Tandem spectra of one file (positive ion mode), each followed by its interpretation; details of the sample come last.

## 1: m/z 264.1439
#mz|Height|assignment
86.0956|54|C5H12N+ loss of C6H10O6
131.0591|66|
132.1017|63|C6H14NO2+ loss of C5H8O4
200.1286|405|C10H18NO3+ loss of CH2O2 + H2O
201.1311|47|
218.1378|99|C10H20NO4+ loss of CH2O2
228.1232|206|C11H18NO4+ loss of 2 H2O
246.1336|999|C11H20NO5+ loss of H2O
247.1372|87|
264.1441|391|C11H22NO6+ precursor
Annotation: Ion C11H22NO6+, likely [M+H]+ of C11H21NO6; structure open. Class: Carboxylic acids and derivatives. Eluted at 0.4 min.
Possible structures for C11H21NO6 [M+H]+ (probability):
CC(C)CC(NCC(=O)C(O)C(O)CO)C(=O)O (0.19)
CC(C)CC(NCC1(O)OCC(O)C1O)C(=O)O (in silico) (0.11)
CCC(C)C(NCC(=O)C(O)C(O)CO)C(=O)O (0.04)
not listed (0.66)

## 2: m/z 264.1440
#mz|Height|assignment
86.0956|31|
131.0590|65|
182.1193|97|
200.1282|283|C10H18NO3+ loss of CH2O2 + H2O
201.1352|31|
218.1392|136|C10H20NO4+ loss of CH2O2
228.1226|176|C11H18NO4+ loss of 2 H2O
246.1332|999|C11H20NO5+ loss of H2O
247.1371|74|
264.1447|430|C11H22NO6+ precursor
Annotation: Ion C11H22NO6+, likely [M+H]+ of C11H21NO6; structure open. Class: Carboxylic acids and derivatives. Eluted at 0.9 min.
Possible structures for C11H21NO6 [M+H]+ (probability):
CC(C)CC(NCC(=O)C(O)C(O)CO)C(=O)O (0.19)
CC(C)CC(NCC1(O)OCC(O)C1O)C(=O)O (in silico) (0.11)
CCC(C)C(NCC(=O)C(O)C(O)CO)C(=O)O (0.04)
not listed (0.66)

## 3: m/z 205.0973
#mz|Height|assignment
118.0654|91|C8H8N+ loss of C3H5NO2
132.0811|40|C9H10N+ loss of C2H3NO2
144.0826|57|
146.0610|284|
159.0912|56|C10H11N2+ loss of CH2O2
170.0590|51|C11H8NO+ loss of H2O + NH3
186.1120|36|
188.0706|999|C11H10NO2+ loss of NH3
189.0737|133|
205.0967|273|C11H13N2O2+ precursor
Annotation: Level 2: Tryptophan | C11H12N2O2 | [M+H]+ | NC(Cc1c[nH]c2ccccc12)C(=O)O The isomer O=C(O)CNCc1c[nH]c2ccccc12 fits about as well. (Organoheterocyclic compounds / Indoles and derivatives). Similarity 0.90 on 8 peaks. Eluted at 1.8 min.

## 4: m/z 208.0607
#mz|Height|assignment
134.0598|24|
144.0448|46|C9H6NO+ loss of CH2O2 + H2O
148.0389|22|
162.0550|999|C9H8NO2+ loss of CH2O2
163.0579|64|
190.0499|308|C10H8NO3+ loss of H2O
191.0533|32|
208.0602|373|C10H10NO4+ precursor
Annotation: Ion formula C10H10NO4+; adduct and structure open. Eluted at 2.0 min.

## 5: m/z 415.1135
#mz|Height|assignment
134.0599|26|
162.0550|999|C9H8NO2+
163.0571|83|
190.0505|194|C10H8NO3+
191.0550|32|
208.0610|936|C10H10NO4+
209.0633|96|
413.1657|26|
413.2003|26|
413.2402|25|
Annotation: Ion formula C20H19N2O8+; adduct and structure open. Eluted at 2.1 min.

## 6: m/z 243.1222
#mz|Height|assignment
119.0854|734|C9H11+ loss of C3H8O5
125.0587|142|C7H9O2+ loss of C5H10O3
128.0819|134|
137.0963|248|C9H13O+ loss of C3H6O4
161.1018|162|
165.0915|999|C10H13O2+ loss of C2H6O3
179.1062|555|C11H15O2+ loss of CH2O2 + H2O
207.1017|171|C12H15O3+ loss of 2 H2O
225.1126|931|C12H17O4+ loss of H2O
243.1201|233|C12H19O5+ precursor
Annotation: Ion formula C12H19O5+; adduct and structure open. Eluted at 2.6 min.

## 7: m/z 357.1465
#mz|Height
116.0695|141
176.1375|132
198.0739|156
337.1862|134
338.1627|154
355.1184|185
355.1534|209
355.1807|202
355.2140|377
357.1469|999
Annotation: Unassigned. Eluted at 2.9 min.

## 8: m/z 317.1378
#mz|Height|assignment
107.0484|72|C7H7O+
133.0648|319|C9H9O+ loss of C9H12O4
161.0603|77|C10H9O2+ loss of C8H12O3
179.0721|71|
187.0739|119|
205.0864|123|C12H13O3+ loss of C6H8O2
239.1071|72|C16H15O2+ loss of C2H6O3
263.1059|80|C18H15O2+ loss of 3 H2O
281.1161|999|C18H17O3+ loss of 2 H2O
282.1193|184|
Annotation: Ion C18H21O5+, likely [M+H]+ of C18H20O5; structure open. Eluted at 3.2 min.

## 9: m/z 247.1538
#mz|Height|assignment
81.0683|88|
123.1187|194|
157.1014|113|C12H13+ loss of H10O5
165.1273|331|C11H17O+ loss of CH6O4
175.1103|197|
193.1272|124|
205.1305|110|
211.1340|223|
212.1322|84|
229.1432|999|C12H21O4+ loss of H2O
Annotation: Ion formula C12H23O5+; adduct and structure open. This ion alone may not settle the call. Eluted at 3.3 min.

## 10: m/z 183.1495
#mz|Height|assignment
156.1382|870|C9H18NO+ loss of HCN
157.1417|80|
183.1489|999|C10H19N2O+ precursor
Annotation: Ion C10H19N2O+, likely [M+H]+ of C10H18N2O; structure open. Eluted at 3.3 min.

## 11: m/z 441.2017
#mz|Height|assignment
117.0335|30|C8H5O+
145.0278|255|C9H5O2+
149.0588|34|C9H9O2+ from *C=Cc1ccc(O)c(OC)c1
177.0548|999|C10H9O3+ feruloyl acylium
178.0576|78|
248.1272|45|C14H18NO3+ from *CCCCNC(=O)C=Cc1ccc(O)c(OC)c1
265.1541|550|C14H21N2O3+ from *NCCCCNC(=O)C=Cc1ccc(O)c(OC)c1
266.1582|78|
291.1349|80|C15H19N2O4+ from *C(=O)NCCCCNC(=O)C=Cc1ccc(O)c(OC)c1
441.2038|831|C24H29N2O6+ precursor
Annotation: Level 2: Diferuloyl putrescine | C24H28N2O6 | [M+H]+ | c1(OC)cc(C=CC(=O)NCCCCNC(=O)C=Cc2ccc(O)c(OC)c2)ccc1O. Class: Phenols. Eluted at 3.9 min.

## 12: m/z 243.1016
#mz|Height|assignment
105.0660|25|
107.0491|412|C7H7O+ hydroxybenzyl
108.0518|24|
121.0666|28|
123.0446|762|C7H7O2+ loss of C8H8O
124.0478|73|
133.0643|462|C9H9O+ loss of C6H6O2
134.0672|51|
137.0603|32|C8H9O2+ loss of C7H6O
243.1013|999|C15H15O3+ precursor
Annotation: [M+H]+ of Equol (C15H14O3); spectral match. c1(O)ccc2c(c1)OCC(c1ccc(O)cc1)C2. (Phenylpropanoids and polyketides / Isoflavonoids). Eluted at 4.3 min.

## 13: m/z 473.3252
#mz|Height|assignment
133.1018|154|C10H13+
173.1334|168|C13H17+
175.1483|194|C13H19+
177.1640|198|C13H21+
187.1491|167|
201.1640|148|C15H21+
397.2729|179|C26H37O3+ loss of C3H8O2
455.3168|519|C29H43O4+ loss of H2O
471.3037|234|
473.3274|999|C29H45O5+ precursor
Annotation: Ion formula C29H45O5+; adduct and structure open. Eluted at 5.3 min.

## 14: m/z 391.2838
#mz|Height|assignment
133.1019|139|C10H13+
161.1319|185|C12H17+
213.1628|160|C16H21+ loss of C8H18O4
355.2619|999|C24H35O2+ loss of 2 H2O
356.2659|185|
371.2574|155|
373.2732|579|C24H37O3+ loss of H2O
374.2780|159|
389.2716|195|
391.2835|170|C24H39O4+ precursor
Annotation: Ion formula C24H39O4+; adduct and structure open. Class: Steroids and steroid derivatives. Eluted at 5.6 min.

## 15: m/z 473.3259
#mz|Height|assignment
149.0966|101|C10H13O+
185.1321|98|C14H17+
187.1479|86|C14H19+
409.3096|183|C28H41O2+ loss of CH2O2 + H2O
427.3207|291|C28H43O3+ loss of CH2O2
437.3060|154|C29H41O3+ loss of 2 H2O
453.3333|90|
455.3154|215|C29H43O4+ loss of H2O
471.3486|94|
473.3241|999|C29H45O5+ precursor
Annotation: Ion formula C29H45O5+; adduct and structure open. Eluted at 6.0 min.

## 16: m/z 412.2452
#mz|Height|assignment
271.2264|993|C16H31O3+ loss of C2H8NO4P
272.2298|250|
351.1992|165|
353.2012|277|
371.2045|366|
394.2299|489|
395.2352|210|
395.2901|195|
410.2608|176|
412.2478|999|C18H39NO7P+ precursor
Annotation: [M+H]+ of LPE 13:0, C18H38NO7P (rule-based lipid annotation). Eluted at 6.1 min.

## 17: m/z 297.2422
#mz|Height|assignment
81.0699|159|C6H9+
95.0854|183|C7H11+
109.1012|207|C8H13+ loss of C10H20O3
121.1014|93|C9H13+ loss of C9H20O3
123.1161|118|C9H15+ loss of C9H18O3
137.1325|109|C10H17+ loss of C8H16O3
261.2208|216|C18H29O+ loss of 2 H2O
279.2317|999|C18H31O2+ loss of H2O
280.2334|176|
297.2425|621|C18H33O3+ precursor
Annotation: Ion formula C18H33O3+; adduct and structure open. Eluted at 6.1 min.

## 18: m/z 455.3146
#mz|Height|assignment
121.1012|129|C9H13+
133.1013|138|C10H13+
159.1178|133|
163.1479|148|C12H19+
175.1479|246|C13H19+
187.1487|151|C14H19+
289.1804|214|C18H25O3+ loss of C11H18O
437.3037|454|C29H41O3+ loss of H2O
438.3113|124|C29H42O3+•
455.3145|999|C29H43O4+ precursor
Annotation: Ion formula C29H43O4+; adduct and structure open. Eluted at 6.1 min.

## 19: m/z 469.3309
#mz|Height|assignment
95.0850|110|C7H11+
135.1162|106|C10H15+
159.1172|124|C12H15+
189.1632|163|C14H21+
203.1783|105|
275.1638|305|C17H23O3+ loss of C13H22O
423.3261|104|C29H43O2+ loss of CH2O2
439.3224|102|
451.3195|514|C30H43O3+ loss of H2O
469.3292|999|C30H45O4+ precursor
Annotation: Ion formula C30H45O4+; adduct and structure open. Eluted at 6.2 min.

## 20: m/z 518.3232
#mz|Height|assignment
86.0969|39|C5H12N+
104.1069|181|C5H14NO+
124.0397|89|C6H6NO2+
124.9984|63|
184.0736|659|C5H15NO4P+
185.0751|57|
449.2583|54|
500.3146|73|C26H47NO6P+ loss of H2O
515.3250|45|
518.3239|999|C26H49NO7P+ precursor
Annotation: Fragments are those of a lysophosphatidylcholine. Mass fits LPC 18:3, C26H48NO7P, as [M+H]+. Double-bond position and branching are not determined. Eluted at 6.8 min.

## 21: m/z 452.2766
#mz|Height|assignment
104.1103|105|
184.0752|119|C12H10NO+
216.0626|124|C5H15NO6P+
280.2660|161|
311.2573|999|C19H35O3+ loss of C2H8NO4P
312.2643|231|
357.2769|218|
434.2688|315|
437.3036|146|
452.2783|962|C21H43NO7P+ precursor
Annotation: Ion formula C21H43NO7P+; adduct and structure open. Class: Glycerophospholipids. Eluted at 6.9 min.

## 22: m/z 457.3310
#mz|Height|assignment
149.0964|193|C10H13O+
177.1629|95|C13H21+
189.1640|99|C14H21+
193.1592|99|C13H21O+
393.3146|174|C28H41O+ loss of CH2O2 + H2O
411.3264|463|C28H43O2+ loss of CH2O2
412.3290|115|
421.3083|119|
439.3204|268|C29H43O3+ loss of H2O
457.3318|999|C29H45O4+ precursor
Annotation: Ion formula C29H45O4+; adduct and structure open. Eluted at 7.2 min.

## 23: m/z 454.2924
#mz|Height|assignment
95.0853|194|C7H11+
135.1167|111|C10H15+
161.1332|118|C12H17+
193.1599|131|
219.1743|108|C15H23O+
245.1904|123|C17H25O+
313.2733|999|C19H37O3+ loss of C2H8NO4P
314.2772|239|
421.3478|177|
439.3567|299|
Annotation: LPE 16:0, C21H44NO7P, [M+H]+; lysophosphatidylethanolamine by its class-specific fragments. Eluted at 7.3 min.

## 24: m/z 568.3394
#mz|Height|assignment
104.1060|219|C5H14NO+
125.0027|100|
166.0603|62|
184.0736|999|C5H15NO4P+
313.2758|70|
550.3241|71|
565.3910|35|
566.3143|56|
566.3530|36|
568.3395|996|C30H51NO7P+ precursor
Annotation: lysophosphatidylcholine; LPC 22:6; C30H50NO7P; [M+H]+. The chain is known only by its carbons and double bonds. Eluted at 7.3 min.

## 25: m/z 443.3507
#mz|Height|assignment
121.0996|289|
133.1004|325|C10H13+
149.0983|250|
177.1628|311|C13H21+
189.1632|263|C14H21+
249.1850|457|C16H25O2+ loss of C13H22O
425.3409|999|C29H45O2+ loss of H2O
426.3432|351|
441.3452|454|
443.3497|463|C29H47O3+ precursor
Annotation: Ion formula C29H47O3+; adduct and structure open. Eluted at 7.5 min.

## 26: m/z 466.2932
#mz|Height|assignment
149.0956|574|C10H13O+
155.0132|275|
173.0237|288|
189.1264|488|C13H17O+
294.2802|211|
313.2691|154|
325.2729|845|C20H37O3+ loss of C2H8NO4P
411.3600|254|
463.2943|200|
466.2913|999|C22H45NO7P+ precursor
Annotation: LPE 17:1, C22H44NO7P, [M+H]+; lysophosphatidylethanolamine by its class-specific fragments. Eluted at 7.5 min.

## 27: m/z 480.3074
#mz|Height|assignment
111.0816|33|
265.2497|42|
308.2930|166|
309.2927|40|
339.2889|999|C21H39O3+ loss of C2H8NO4P
340.2919|171|
341.2952|33|
477.2708|45|
478.2819|35|
480.3088|289|C23H47NO7P+ precursor
Annotation: LPE 18:1, C23H46NO7P, [M+H]+; lysophosphatidylethanolamine by its class-specific fragments. Eluted at 7.5 min.

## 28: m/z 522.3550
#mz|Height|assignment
86.0951|21|
104.1069|22|
124.9980|52|
184.0735|999|C5H15NO4P+
185.0754|80|
339.2893|25|
519.3221|32|
520.3370|46|
522.3535|452|C26H53NO7P+ precursor
Annotation: Lipid: LPC 18:1 (C26H52NO7P, [M+H]+). Eluted at 7.6 min.

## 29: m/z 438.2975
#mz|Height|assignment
140.0691|29|
155.0107|27|C3H8O5P+
266.2849|490|C18H36N+ loss of C3H9O6P
267.2879|94|
284.2940|135|C18H38NO+ loss of C3H7O5P
285.3012|52|
364.2603|46|C18H39NO4P+ loss of C3H6O2
395.2522|23|
420.2856|65|
438.2985|999|C21H45NO6P+ precursor
Annotation: Ion C21H45NO6P+, likely [M+H]+ of C21H44NO6P; structure open. Class: Glycerophospholipids. Eluted at 7.7 min.

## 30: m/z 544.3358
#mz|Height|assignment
86.0971|36|C5H12N+
104.1063|244|C5H14NO+
146.9813|92|C2H5NaO4P+
339.2910|117|C24H37N+•
485.2640|505|C23H43NaO7P+ loss of C3H9N
486.2687|100|
541.3322|56|
541.8340|61|
542.4222|31|
544.3367|999|C26H52NNaO7P+ precursor
Annotation: Ion C26H52NNaO7P+, likely [M+Na]+ of C26H52NO7P; structure open. Class: Glycerophospholipids. Eluted at 7.7 min.

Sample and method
Organism or sample type: Mus musculus
MS platform: maXis
Strain: FVB
Health: no IgA
Material: feces
Treatment: normal chow diet
Extract: ethanol-water (9:1)
Method: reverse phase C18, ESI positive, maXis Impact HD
Time: 4 months
Antibiotics: none
Dataset: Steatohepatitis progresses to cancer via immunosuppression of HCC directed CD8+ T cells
